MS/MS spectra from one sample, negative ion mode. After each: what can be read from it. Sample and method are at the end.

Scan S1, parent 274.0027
> 65.040: 7 C5H5-
> 91.974: 8
> 92.028: 5
> 93.035: 69 C6H5O- loss of C3H3NO6S
> 106.008: 4
> 121.031: 9 C7H5O2- loss of C2H3NO5S
> 150.057: 100 C8H8NO2- loss of CO5S
> 194.046: 30 C9H8NO4- loss of SO3
> 262.126: 4
> 274.003: 75 C9H8NO7S- (precursor)
Assignment: C9H8NO7S-; most likely C9H9NO7S as [M-H]-. No structure assigned. Confidence 0.99. It comes off at 467 s. Collision energy 53.
Chance of each structure for C9H9NO7S [M-H]-: 26% 4-Hydroxyhippuric acid sulfate, O=C(O)CNC(=O)c1cccc(OS(=O)(=O)O)c1 | 74% none of these

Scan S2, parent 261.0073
> 57.034: 8 C3H5O-
> 61.052: 4
> 78.919: 6
> 79.958: 9
> 80.917: 23
> 95.051: 88 C6H7O- loss of C3H2O6S
> 119.062: 5
> 122.039: 5
> 137.062: 100 C8H9O2- loss of CO5S
> 203.973: 4
> 261.008: 54 C9H9O7S- (precursor)
Assignment: C9H9O7S-; most likely C9H10O7S as [M-H]-. No structure assigned. Confidence 0.98. It comes off at 468 s. Collision energy 53.
Chance of each structure for C9H10O7S [M-H]-: 17% 3-(3-hydroxy-5-sulfooxyphenyl)propanoic acid, O=C(O)CCc1cc(O)cc(OS(=O)(=O)O)c1 | 83% none of these

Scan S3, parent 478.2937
> 78.959: 61 O3P-
> 91.975: 8
> 196.040: 4
> 214.049: 4 C5H13NO6P-
> 281.249: 85 C18H33O2- loss of C5H12NO5P
> 430.054: 4
> 478.293: 100 C23H45NO7P- (precursor)
Assignment: lysophosphatidylethanolamine; LPE 18:1; C23H46NO7P; [M-H]-. Double-bond position and branching are not determined. It comes off at 474 s. Collision energy 53.

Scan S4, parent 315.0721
> 59.014: 39 C2H3O2-
> 71.014: 18 C3H3O2-
> 85.030: 32 C4H5O2-
> 95.015: 29 C5H3O2-
> 99.010: 22 C4H3O3-
> 113.026: 31
> 123.010: 100
> 124.018: 99
> 175.026: 17 C6H7O6- loss of C7H8O3
> 195.867: 20
> 315.072: 47 C13H15O9- (precursor)
Assignment: C13H15O9-; most likely C13H16O9 as [M-H]-. No structure assigned. Confidence 0.95. It comes off at 515 s. Collision energy 53.
Chance of each structure for C13H16O9 [M-H]-: 17% 2-methoxyhydroquinone glucuronide, COc1cc(OC2OC(C(=O)O)C(O)C(O)C2O)ccc1O | 13% COc1cccc(OC2OC(C(=O)O)C(O)C(O)C2O)c1O | 10% COc1cccc(O)c1OC1OC(C(=O)O)C(O)C(O)C1O | 7% COc1c(O)cccc1OC1OC(C(=O)O)C(O)C(O)C1O | 3% COc1ccc(O)c(OC2OC(C(=O)O)C(O)C(O)C2O)c1 (in silico) | 50% none of these

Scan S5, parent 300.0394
> 59.014: 15 C2H3O2-
> 79.958: 60
> 80.966: 26 HO3S-
> 91.972: 23
> 91.978: 15
> 96.961: 100 HO4S-
> 138.972: 54 C2H3O5S- loss of C6H11NO4
> 180.955: 9
> 180.981: 11 C4H5O6S- loss of C4H9NO3
> 198.993: 26 C4H7O7S- loss of C4H7NO2
> 300.040: 44 C8H14NO9S- (precursor)
Assignment: C8H14NO9S-; most likely C8H15NO9S as [M-H]-. No structure assigned. Class: Organooxygen compounds. Confidence 1.00. It comes off at 527 s. Collision energy 53.
Chance of each structure for C8H15NO9S [M-H]-: 42% N-Acetylglucosamine 6-sulfate, CC(=O)NC1C(O)OC(COS(=O)(=O)O)C(O)C1O | 23% CC(=O)NC1C(O)OC(CO)C(OS(=O)(=O)O)C1O | 5% N-acetyl-d-galactosamine 4-sulfate, CC(=O)NC(C=O)C(O)C(OS(=O)(=O)O)C(O)CO | 5% N-Acetylgalactosamine 6-sulfate, CC(=O)NC(C=O)C(O)C(O)C(O)COS(=O)(=O)O | 25% none of these

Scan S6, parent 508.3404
> 78.959: 100 O3P-
> 168.044: 4 C4H11NO4P-
> 283.264: 59 C18H35O2-
> 508.341: 94 C25H51NO7P- (precursor)
Assignment: Ion formula probably C25H51NO7P-. Confidence 0.83. It comes off at 547 s. Collision energy 53.

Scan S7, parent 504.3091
> 78.959: 100 O3P-
> 168.044: 4 C4H11NO4P-
> 279.233: 37 C18H31O2-
> 504.310: 84 C25H47NO7P- (precursor)
Assignment: Ion formula probably C25H47NO7P-. Confidence 0.66. It comes off at 550 s. Collision energy 53.

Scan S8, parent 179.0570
> 53.009: 32
> 59.014: 100 C2H3O2- loss of C5H4N4
> 61.052: 30
> 71.014: 69 C3H3O2- loss of C4H4N4
> 75.009: 93
Assignment: The ion is C7H7N4O2-. Confidence 0.92. It comes off at 560 s. Collision energy 53.

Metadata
Source: Rattus norvegicus
Acquired on: Thermo Q Exactive Orbitrap
Treatment: vehicle (saline)
Material: serum
Time: 3 weeks treatment
Health: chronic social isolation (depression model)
Run details: group: Chronic social isolation; chromatography: HILIC; SeQuant ZIC-HILIC (150 x 2.1mm,5um)
Project: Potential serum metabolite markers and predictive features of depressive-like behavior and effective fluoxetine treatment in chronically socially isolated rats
